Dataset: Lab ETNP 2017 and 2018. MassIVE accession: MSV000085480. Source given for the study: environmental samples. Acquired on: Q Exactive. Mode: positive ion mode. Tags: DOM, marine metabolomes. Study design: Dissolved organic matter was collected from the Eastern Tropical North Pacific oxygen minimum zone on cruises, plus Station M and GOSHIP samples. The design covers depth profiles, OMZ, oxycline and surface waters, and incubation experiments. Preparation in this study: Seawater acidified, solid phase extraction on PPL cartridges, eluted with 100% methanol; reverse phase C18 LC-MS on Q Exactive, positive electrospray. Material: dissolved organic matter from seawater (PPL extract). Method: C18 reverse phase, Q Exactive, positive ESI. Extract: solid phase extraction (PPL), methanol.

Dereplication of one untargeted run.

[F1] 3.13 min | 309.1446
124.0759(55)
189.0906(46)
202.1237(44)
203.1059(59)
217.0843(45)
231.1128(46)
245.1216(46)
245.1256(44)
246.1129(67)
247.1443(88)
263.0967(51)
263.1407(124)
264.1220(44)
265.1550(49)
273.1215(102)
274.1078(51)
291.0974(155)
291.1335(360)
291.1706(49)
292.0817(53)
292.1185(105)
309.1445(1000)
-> Ion formula C15H21N2O5+; adduct and structure open.
Fragment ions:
- 124.0759 C7H10NO+
- 189.0906 C12H13O2+
- 202.1237 C13H16NO+
- 203.1059 C13H15O2+
- 231.1128 C13H15N2O2+ (loss of C2H6O3)
- 246.1129 C14H16NO3+ (loss of CH5NO2)
- 247.1443 C14H19N2O2+ (loss of CH2O3)
- 265.1550 C14H21N2O3+ (loss of CO2)
- 274.1078 C15H16NO4+ (loss of H2O + NH3)
- 291.1335 C15H19N2O4+ (loss of H2O)
- 292.1185 C15H18NO5+ (loss of NH3)
- 309.1445 C15H21N2O5+ (precursor)

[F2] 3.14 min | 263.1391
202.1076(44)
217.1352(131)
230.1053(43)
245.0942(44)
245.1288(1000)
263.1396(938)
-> Ion formula C14H19N2O3+; adduct and structure open.
Fragment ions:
- 245.1288 C14H17N2O2+ (loss of H2O)
- 263.1396 C14H19N2O3+ (precursor)

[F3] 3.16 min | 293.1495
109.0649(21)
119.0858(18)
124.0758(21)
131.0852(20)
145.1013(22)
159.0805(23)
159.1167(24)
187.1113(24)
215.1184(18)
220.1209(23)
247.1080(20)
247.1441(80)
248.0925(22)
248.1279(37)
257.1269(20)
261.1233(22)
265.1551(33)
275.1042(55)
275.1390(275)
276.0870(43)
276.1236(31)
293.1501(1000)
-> Ion formula C15H21N2O4+; adduct and structure open.
Fragment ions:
- 109.0649 C7H9O+
- 119.0858 C9H11+
- 124.0758 C7H10NO+
- 131.0852 C10H11+
- 159.0805 C11H11O+
- 159.1167 C12H15+
- 187.1113 C13H15O+
- 215.1184 C13H15N2O+ (loss of C2H6O3)
- 247.1080 C13H15N2O3+ (loss of C2H6O)
- 247.1441 C14H19N2O2+ (loss of CH2O2)
- 248.0925 C13H14NO4+ (loss of C2H7N)
- 248.1279 C14H18NO3+ (loss of CH3NO)
- 261.1233 C14H17N2O3+ (loss of CH4O)
- 265.1551 C14H21N2O3+ (loss of CO)
- 275.1390 C15H19N2O3+ (loss of H2O)
- 276.1236 C15H18NO4+ (loss of NH3)
- 293.1501 C15H21N2O4+ (precursor)

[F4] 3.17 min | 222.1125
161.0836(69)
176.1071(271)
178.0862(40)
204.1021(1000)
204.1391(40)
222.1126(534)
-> Likely formula C12H15NO3 ([M+H]+, ion C12H16NO3+).
Fragment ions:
- 176.1071 C11H14NO+ (loss of CH2O2)
- 204.1021 C12H14NO2+ (loss of H2O)
- 222.1126 C12H16NO3+ (precursor)

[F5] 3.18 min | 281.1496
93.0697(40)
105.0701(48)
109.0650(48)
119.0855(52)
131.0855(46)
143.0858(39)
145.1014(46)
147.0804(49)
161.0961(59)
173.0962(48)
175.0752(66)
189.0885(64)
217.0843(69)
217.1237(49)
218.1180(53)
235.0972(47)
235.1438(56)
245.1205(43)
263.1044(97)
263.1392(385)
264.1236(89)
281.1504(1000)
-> Ion formula C14H21N2O4+; adduct and structure open.
Fragment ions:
- 93.0697 C7H9+
- 105.0701 C8H9+
- 109.0650 C7H9O+
- 119.0855 C9H11+
- 131.0855 C10H11+
- 143.0858 C11H11+
- 147.0804 C10H11O+
- 161.0961 C11H13O+
- 173.0962 C12H13O+
- 175.0752 C11H11O2+
- 218.1180 C13H16NO2+ (loss of CH5NO2)
- 235.0972 C13H15O4+ (loss of CH6N2)
- 235.1438 C13H19N2O2+ (loss of CH2O2)
- 263.1392 C14H19N2O3+ (loss of H2O)
- 264.1236 C14H18NO4+ (loss of NH3)
- 281.1504 C14H21N2O4+ (precursor)

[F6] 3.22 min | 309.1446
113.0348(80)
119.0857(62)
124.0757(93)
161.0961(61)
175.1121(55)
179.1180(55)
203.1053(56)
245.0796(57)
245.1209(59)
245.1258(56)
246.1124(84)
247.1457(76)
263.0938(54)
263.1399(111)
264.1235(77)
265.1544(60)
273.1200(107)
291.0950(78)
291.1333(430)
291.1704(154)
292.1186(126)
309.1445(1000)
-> Ion formula C15H21N2O5+; adduct and structure open.
Fragment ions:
- 113.0348 C4H5N2O2+
- 119.0857 C9H11+
- 124.0757 C7H10NO+
- 161.0961 C11H13O+
- 175.1121 C12H15O+
- 179.1180 C10H15N2O+
- 246.1124 C14H16NO3+ (loss of CH5NO2)
- 263.1399 C14H19N2O3+ (loss of CH2O2)
- 264.1235 C14H18NO4+ (loss of CH3NO)
- 265.1544 C14H21N2O3+ (loss of CO2)
- 291.1333 C15H19N2O4+ (loss of H2O)
- 292.1186 C15H18NO5+ (loss of NH3)
- 309.1445 C15H21N2O5+ (precursor)

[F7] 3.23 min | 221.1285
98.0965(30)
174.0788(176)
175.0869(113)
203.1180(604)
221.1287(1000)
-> Likely formula C12H16N2O2 ([M+H]+, ion C12H17N2O2+).
Fragment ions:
- 98.0965 C6H12N+
- 174.0788 C10H10N2O+•
- 175.0869 C10H11N2O+ (loss of C2H6O)
- 203.1180 C12H15N2O+ (loss of H2O)
- 221.1287 C12H17N2O2+ (precursor)

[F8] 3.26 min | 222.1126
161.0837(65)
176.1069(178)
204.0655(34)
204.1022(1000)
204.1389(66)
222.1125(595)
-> Likely formula C12H15NO3 ([M+H]+, ion C12H16NO3+).
Fragment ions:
- 176.1069 C11H14NO+ (loss of CH2O2)
- 204.1022 C12H14NO2+ (loss of H2O)
- 222.1125 C12H16NO3+ (precursor)

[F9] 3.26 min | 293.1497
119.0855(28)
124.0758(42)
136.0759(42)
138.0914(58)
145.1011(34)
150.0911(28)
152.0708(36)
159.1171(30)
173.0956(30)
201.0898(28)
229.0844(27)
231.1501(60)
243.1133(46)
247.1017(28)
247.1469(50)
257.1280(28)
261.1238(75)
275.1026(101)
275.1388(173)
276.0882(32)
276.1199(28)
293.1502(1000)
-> Ion formula C15H21N2O4+; adduct and structure open.
Fragment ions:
- 119.0855 C9H11+
- 124.0758 C7H10NO+
- 136.0759 C8H10NO+
- 138.0914 C8H12NO+
- 150.0911 C9H12NO+
- 152.0708 C8H10NO2+
- 159.1171 C12H15+
- 173.0956 C12H13O+
- 231.1501 C14H19N2O+ (loss of CH2O3)
- 243.1133 C14H15N2O2+ (loss of CH6O2)
- 257.1280 C15H17N2O2+ (loss of 2 H2O)
- 261.1238 C14H17N2O3+ (loss of CH4O)
- 275.1388 C15H19N2O3+ (loss of H2O)
- 293.1502 C15H21N2O4+ (precursor)

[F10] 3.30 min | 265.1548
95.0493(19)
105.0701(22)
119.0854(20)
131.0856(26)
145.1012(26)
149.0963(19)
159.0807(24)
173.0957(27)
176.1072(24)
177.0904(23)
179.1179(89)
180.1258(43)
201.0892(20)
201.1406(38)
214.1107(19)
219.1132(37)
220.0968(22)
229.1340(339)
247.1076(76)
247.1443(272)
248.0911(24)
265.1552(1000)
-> Ion formula C14H21N2O3+; adduct and structure open.
Fragment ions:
- 95.0493 C6H7O+
- 105.0701 C8H9+
- 119.0854 C9H11+
- 131.0856 C10H11+
- 149.0963 C10H13O+
- 159.0807 C11H11O+
- 173.0957 C12H13O+ (loss of C2H8N2O2)
- 176.1072 C11H14NO+ (loss of C3H7NO2)
- 177.0904 C11H13O2+ (loss of C3H8N2O)
- 179.1179 C10H15N2O+ (loss of C4H6O2)
- 180.1258 C10H16N2O+•
- 219.1132 C12H15N2O2+ (loss of C2H6O)
- 220.0968 C12H14NO3+ (loss of C2H7N)
- 229.1340 C14H17N2O+ (loss of 2 H2O)
- 247.1443 C14H19N2O2+ (loss of H2O)
- 265.1552 C14H21N2O3+ (precursor)

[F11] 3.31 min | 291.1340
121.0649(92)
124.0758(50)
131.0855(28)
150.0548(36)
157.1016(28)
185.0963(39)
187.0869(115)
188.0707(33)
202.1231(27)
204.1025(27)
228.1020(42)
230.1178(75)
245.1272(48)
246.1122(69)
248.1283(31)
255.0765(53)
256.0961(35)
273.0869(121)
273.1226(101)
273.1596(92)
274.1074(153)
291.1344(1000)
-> Ion formula C15H19N2O4+; adduct and structure open.
Fragment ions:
- 121.0649 C8H9O+
- 124.0758 C7H10NO+
- 131.0855 C10H11+
- 150.0548 C8H8NO2+
- 157.1016 C12H13+
- 185.0963 C13H13O+
- 187.0869 C11H11N2O+
- 188.0707 C11H10NO2+
- 202.1231 C13H16NO+ (loss of C2H3NO3)
- 204.1025 C12H14NO2+ (loss of C3H5NO2)
- 228.1020 C14H14NO2+ (loss of CH5NO2)
- 230.1178 C14H16NO2+ (loss of CH3NO2)
- 246.1122 C14H16NO3+ (loss of CH3NO)
- 248.1283 C14H18NO3+ (loss of HNCO)
- 256.0961 C15H14NO3+ (loss of H2O + NH3)
- 273.1226 C15H17N2O3+ (loss of H2O)
- 274.1074 C15H16NO4+ (loss of NH3)
- 291.1344 C15H19N2O4+ (precursor)

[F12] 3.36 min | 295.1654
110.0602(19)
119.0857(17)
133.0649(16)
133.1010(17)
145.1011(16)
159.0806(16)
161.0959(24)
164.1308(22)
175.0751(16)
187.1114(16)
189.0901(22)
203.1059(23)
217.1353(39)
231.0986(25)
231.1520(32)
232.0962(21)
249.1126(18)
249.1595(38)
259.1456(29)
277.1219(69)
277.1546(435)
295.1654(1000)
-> Ion formula C15H23N2O4+; adduct and structure open.
Fragment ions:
- 110.0602 C6H8NO+
- 161.0959 C11H13O+
- 203.1059 C13H15O2+ (loss of C2H8N2O2)
- 232.0962 C13H14NO3+ (loss of C2H9NO)
- 249.1126 C14H17O4+ (loss of CH6N2)
- 249.1595 C14H21N2O2+ (loss of CH2O2)
- 277.1546 C15H21N2O3+ (loss of H2O)
- 295.1654 C15H23N2O4+ (precursor)

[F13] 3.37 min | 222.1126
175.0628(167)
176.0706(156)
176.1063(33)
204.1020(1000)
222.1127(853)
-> Likely formula C12H15NO3 ([M+H]+, ion C12H16NO3+).
Fragment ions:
- 175.0628 C10H9NO2+•
- 176.0706 C10H10NO2+ (loss of C2H6O)
- 204.1020 C12H14NO2+ (loss of H2O)
- 222.1127 C12H16NO3+ (precursor)

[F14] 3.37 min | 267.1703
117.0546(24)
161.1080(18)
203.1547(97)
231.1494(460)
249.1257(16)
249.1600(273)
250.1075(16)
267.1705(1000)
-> Ion formula C14H23N2O3+; adduct and structure open.
Fragment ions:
- 117.0546 C5H9O3+
- 161.1080 C10H13N2+
- 203.1547 C13H19N2+ (loss of CH2O2 + H2O)
- 231.1494 C14H19N2O+ (loss of 2 H2O)
- 249.1600 C14H21N2O2+ (loss of H2O)
- 267.1705 C14H23N2O3+ (precursor)

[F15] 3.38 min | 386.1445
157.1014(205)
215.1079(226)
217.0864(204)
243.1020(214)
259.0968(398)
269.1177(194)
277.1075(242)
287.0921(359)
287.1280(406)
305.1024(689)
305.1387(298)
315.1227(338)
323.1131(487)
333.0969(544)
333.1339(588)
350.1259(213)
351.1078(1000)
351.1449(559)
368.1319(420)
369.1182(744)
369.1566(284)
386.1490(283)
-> Likely formula C17H20O9 ([M+NH4]+, ion C17H24NO9+).
Fragment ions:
- 157.1014 C12H13+
- 217.0864 C13H13O3+
- 243.1020 C15H15O3+
- 259.0968 C15H15O4+
- 277.1075 C15H17O5+
- 287.0921 C16H15O5+ (loss of CH9NO4)
- 305.1024 C16H17O6+ (loss of CH7NO3)
- 323.1131 C16H19O7+ (loss of CH5NO2)
- 333.0969 C17H17O7+ (loss of 2 H2O + NH3)
- 351.1078 C17H19O8+ (loss of H2O + NH3)
- 369.1182 C17H21O9+ (loss of NH3)
- 386.1490 C17H24NO9+ (precursor)

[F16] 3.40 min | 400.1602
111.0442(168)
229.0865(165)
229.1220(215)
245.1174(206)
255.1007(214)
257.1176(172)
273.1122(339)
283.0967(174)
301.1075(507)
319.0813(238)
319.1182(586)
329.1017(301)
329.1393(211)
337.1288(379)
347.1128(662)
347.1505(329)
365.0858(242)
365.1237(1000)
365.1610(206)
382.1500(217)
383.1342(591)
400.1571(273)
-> Ion formula C18H26NO9+; adduct and structure open.
Fragment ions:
- 111.0442 C6H7O2+
- 229.1220 C15H17O2+
- 245.1174 C15H17O3+
- 257.1176 C16H17O3+
- 273.1122 C16H17O4+
- 283.0967 C17H15O4+
- 301.1075 C17H17O5+ (loss of CH9NO4)
- 319.0813 C16H15O7+ (loss of C2H11NO2)
- 319.1182 C17H19O6+ (loss of CH7NO3)
- 329.1017 C18H17O6+ (loss of H9NO3)
- 337.1288 C17H21O7+ (loss of CH5NO2)
- 347.1128 C18H19O7+ (loss of 2 H2O + NH3)
- 365.1237 C18H21O8+ (loss of H2O + NH3)
- 382.1500 C18H24NO8+ (loss of H2O)
- 383.1342 C18H23O9+ (loss of NH3)
- 400.1571 C18H26NO9+ (precursor)

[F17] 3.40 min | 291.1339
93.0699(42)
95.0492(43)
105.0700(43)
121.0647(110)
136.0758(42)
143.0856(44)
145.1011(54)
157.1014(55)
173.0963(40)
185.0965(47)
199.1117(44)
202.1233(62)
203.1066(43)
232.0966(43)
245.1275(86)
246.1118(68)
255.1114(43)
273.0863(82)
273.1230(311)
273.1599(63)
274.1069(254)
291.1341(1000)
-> Ion formula C15H19N2O4+; adduct and structure open.
Fragment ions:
- 93.0699 C7H9+
- 95.0492 C6H7O+
- 105.0700 C8H9+
- 121.0647 C8H9O+
- 136.0758 C8H10NO+
- 143.0856 C11H11+
- 157.1014 C12H13+
- 173.0963 C12H13O+
- 185.0965 C13H13O+
- 199.1117 C14H15O+ (loss of CH4N2O3)
- 202.1233 C13H16NO+ (loss of C2H3NO3)
- 203.1066 C13H15O2+ (loss of C2H4N2O2)
- 232.0966 C13H14NO3+ (loss of C2H5NO)
- 246.1118 C14H16NO3+ (loss of CH3NO)
- 273.1230 C15H17N2O3+ (loss of H2O)
- 274.1069 C15H16NO4+ (loss of NH3)
- 291.1341 C15H19N2O4+ (precursor)

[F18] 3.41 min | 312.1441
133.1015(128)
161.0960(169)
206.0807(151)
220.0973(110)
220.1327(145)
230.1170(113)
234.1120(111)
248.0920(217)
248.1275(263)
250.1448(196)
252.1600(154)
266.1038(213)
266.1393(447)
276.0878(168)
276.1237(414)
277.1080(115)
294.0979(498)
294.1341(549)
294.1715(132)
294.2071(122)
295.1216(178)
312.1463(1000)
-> Likely formula C15H21NO6 ([M+H]+, ion C15H22NO6+).
Fragment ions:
- 161.0960 C11H13O+
- 206.0807 C11H12NO3+
- 220.0973 C12H14NO3+ (loss of C3H8O3)
- 220.1327 C13H18NO2+ (loss of C2H4O4)
- 230.1170 C14H16NO2+ (loss of CH6O4)
- 234.1120 C13H16NO3+ (loss of C2H6O3)
- 248.0920 C13H14NO4+ (loss of C2H8O2)
- 248.1275 C14H18NO3+ (loss of CH2O2 + H2O)
- 250.1448 C14H20NO3+ (loss of CH2O3)
- 266.1393 C14H20NO4+ (loss of CH2O2)
- 276.1237 C15H18NO4+ (loss of 2 H2O)
- 277.1080 C15H17O5+ (loss of H2O + NH3)
- 294.1341 C15H20NO5+ (loss of H2O)
- 312.1463 C15H22NO6+ (precursor)

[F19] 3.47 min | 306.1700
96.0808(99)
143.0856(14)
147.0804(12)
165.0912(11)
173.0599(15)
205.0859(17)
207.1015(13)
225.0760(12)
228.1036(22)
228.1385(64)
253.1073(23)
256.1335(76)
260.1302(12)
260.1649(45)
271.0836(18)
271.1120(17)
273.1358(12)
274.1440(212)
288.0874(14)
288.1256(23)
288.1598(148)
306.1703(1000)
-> Likely formula C17H23NO4 ([M+H]+, ion C17H24NO4+).
Fragment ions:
- 96.0808 C6H10N+
- 143.0856 C11H11+
- 147.0804 C10H11O+
- 165.0912 C10H13O2+
- 173.0599 C11H9O2+
- 205.0859 C12H13O3+
- 207.1015 C12H15O3+ (loss of C5H9NO)
- 228.1385 C15H18NO+ (loss of C2H6O3)
- 256.1335 C16H18NO2+ (loss of CH6O2)
- 260.1649 C16H22NO2+ (loss of CH2O2)
- 274.1440 C16H20NO3+ (loss of CH4O)
- 288.1598 C17H22NO3+ (loss of H2O)
- 306.1703 C17H24NO4+ (precursor)

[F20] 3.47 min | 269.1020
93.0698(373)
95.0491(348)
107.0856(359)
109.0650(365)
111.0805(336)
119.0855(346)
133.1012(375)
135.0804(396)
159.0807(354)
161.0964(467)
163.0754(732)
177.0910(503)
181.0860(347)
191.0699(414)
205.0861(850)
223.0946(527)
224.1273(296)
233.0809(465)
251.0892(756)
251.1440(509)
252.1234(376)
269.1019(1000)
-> Ion formula C13H17O6+; adduct and structure open.
Fragment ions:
- 93.0698 C7H9+
- 95.0491 C6H7O+
- 107.0856 C8H11+
- 109.0650 C7H9O+
- 111.0805 C7H11O+
- 119.0855 C9H11+
- 135.0804 C9H11O+
- 159.0807 C11H11O+
- 161.0964 C11H13O+
- 163.0754 C10H11O2+
- 177.0910 C11H13O2+ (loss of C2H4O4)
- 181.0860 C10H13O3+ (loss of C3H4O3)
- 191.0699 C11H11O3+ (loss of C2H6O3)
- 205.0861 C12H13O3+ (loss of CH2O2 + H2O)
- 233.0809 C13H13O4+ (loss of 2 H2O)
- 269.1019 C13H17O6+ (precursor)

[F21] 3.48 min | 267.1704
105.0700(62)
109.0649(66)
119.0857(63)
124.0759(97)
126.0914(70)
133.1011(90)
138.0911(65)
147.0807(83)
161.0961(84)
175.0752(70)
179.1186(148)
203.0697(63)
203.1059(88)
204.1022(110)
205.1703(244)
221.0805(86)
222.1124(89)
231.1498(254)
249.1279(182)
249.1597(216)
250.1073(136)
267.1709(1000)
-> Best ion formula, uncertain: C14H23N2O3+.
Fragment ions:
- 105.0700 C8H9+
- 109.0649 C7H9O+
- 119.0857 C9H11+
- 124.0759 C7H10NO+
- 126.0914 C7H12NO+
- 138.0911 C8H12NO+
- 147.0807 C10H11O+
- 161.0961 C11H13O+
- 175.0752 C11H11O2+ (loss of C3H12N2O)
- 179.1186 C10H15N2O+ (loss of C4H8O2)
- 203.1059 C13H15O2+ (loss of CH8N2O)
- 204.1022 C12H14NO2+ (loss of C2H9NO)
- 205.1703 C13H21N2+ (loss of CH2O3)
- 222.1124 C12H16NO3+ (loss of C2H7N)
- 231.1498 C14H19N2O+ (loss of 2 H2O)
- 249.1597 C14H21N2O2+ (loss of H2O)
- 267.1709 C14H23N2O3+ (precursor)

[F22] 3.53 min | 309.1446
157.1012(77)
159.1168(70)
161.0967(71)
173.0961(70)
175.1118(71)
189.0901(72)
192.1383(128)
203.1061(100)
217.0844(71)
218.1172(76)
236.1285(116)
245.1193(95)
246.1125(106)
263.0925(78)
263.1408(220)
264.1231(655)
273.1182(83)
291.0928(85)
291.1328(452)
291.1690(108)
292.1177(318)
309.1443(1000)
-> Ion formula C15H21N2O5+; adduct and structure open.
Fragment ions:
- 157.1012 C12H13+
- 159.1168 C12H15+
- 161.0967 C11H13O+
- 173.0961 C12H13O+
- 175.1118 C12H15O+
- 192.1383 C12H18NO+
- 203.1061 C13H15O2+
- 218.1172 C13H16NO2+ (loss of C2H5NO3)
- 236.1285 C13H18NO3+ (loss of C2H3NO2)
- 246.1125 C14H16NO3+ (loss of CH5NO2)
- 263.0925 C14H15O5+ (loss of CH6N2)
- 264.1231 C14H18NO4+ (loss of CH3NO)
- 292.1177 C15H18NO5+ (loss of NH3)
- 309.1443 C15H21N2O5+ (precursor)

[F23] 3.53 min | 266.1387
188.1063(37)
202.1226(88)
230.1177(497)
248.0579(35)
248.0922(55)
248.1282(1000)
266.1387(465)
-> Ion formula C14H20NO4+; adduct and structure open.
Fragment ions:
- 202.1226 C13H16NO+ (loss of CH2O2 + H2O)
- 230.1177 C14H16NO2+ (loss of 2 H2O)
- 248.1282 C14H18NO3+ (loss of H2O)
- 266.1387 C14H20NO4+ (precursor)

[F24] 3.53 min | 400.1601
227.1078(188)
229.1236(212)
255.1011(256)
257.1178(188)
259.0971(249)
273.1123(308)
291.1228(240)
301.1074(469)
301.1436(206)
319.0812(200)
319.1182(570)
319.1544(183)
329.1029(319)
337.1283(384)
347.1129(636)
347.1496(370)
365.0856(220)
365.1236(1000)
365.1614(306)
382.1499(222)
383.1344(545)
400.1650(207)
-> Ion formula C18H26NO9+; adduct and structure open.
Fragment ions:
- 227.1078 C15H15O2+
- 255.1011 C16H15O3+
- 257.1178 C16H17O3+
- 259.0971 C15H15O4+
- 273.1123 C16H17O4+
- 291.1228 C16H19O5+
- 301.1074 C17H17O5+ (loss of CH9NO4)
- 319.0812 C16H15O7+ (loss of C2H11NO2)
- 319.1182 C17H19O6+ (loss of CH7NO3)
- 329.1029 C18H17O6+ (loss of H9NO3)
- 337.1283 C17H21O7+ (loss of CH5NO2)
- 347.1129 C18H19O7+ (loss of 2 H2O + NH3)
- 365.1236 C18H21O8+ (loss of H2O + NH3)
- 382.1499 C18H24NO8+ (loss of H2O)
- 383.1344 C18H23O9+ (loss of NH3)
- 400.1650 C18H26NO9+ (precursor)

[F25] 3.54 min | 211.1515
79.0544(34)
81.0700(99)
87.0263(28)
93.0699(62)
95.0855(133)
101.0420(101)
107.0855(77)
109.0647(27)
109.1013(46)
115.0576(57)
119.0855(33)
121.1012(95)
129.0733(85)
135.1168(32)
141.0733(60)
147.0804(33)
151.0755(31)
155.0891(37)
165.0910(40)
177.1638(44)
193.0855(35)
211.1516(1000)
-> Ion formula C13H23S+; adduct and structure open.
Fragment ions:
- 79.0544 C6H7+
- 81.0700 C6H9+
- 87.0263 C4H7S+
- 93.0699 C7H9+
- 95.0855 C7H11+
- 101.0420 C5H9S+
- 107.0855 C8H11+
- 109.1013 C8H13+
- 115.0576 C6H11S+ (loss of C7H12)
- 119.0855 C9H11+ (loss of C4H12S)
- 129.0733 C7H13S+ (loss of C6H10)
- 135.1168 C10H15+ (loss of C3H8S)
- 141.0733 C8H13S+ (loss of C5H10)
- 155.0891 C9H15S+ (loss of C4H8)
- 177.1638 C13H21+ (loss of H2S)
- 211.1516 C13H23S+ (precursor)
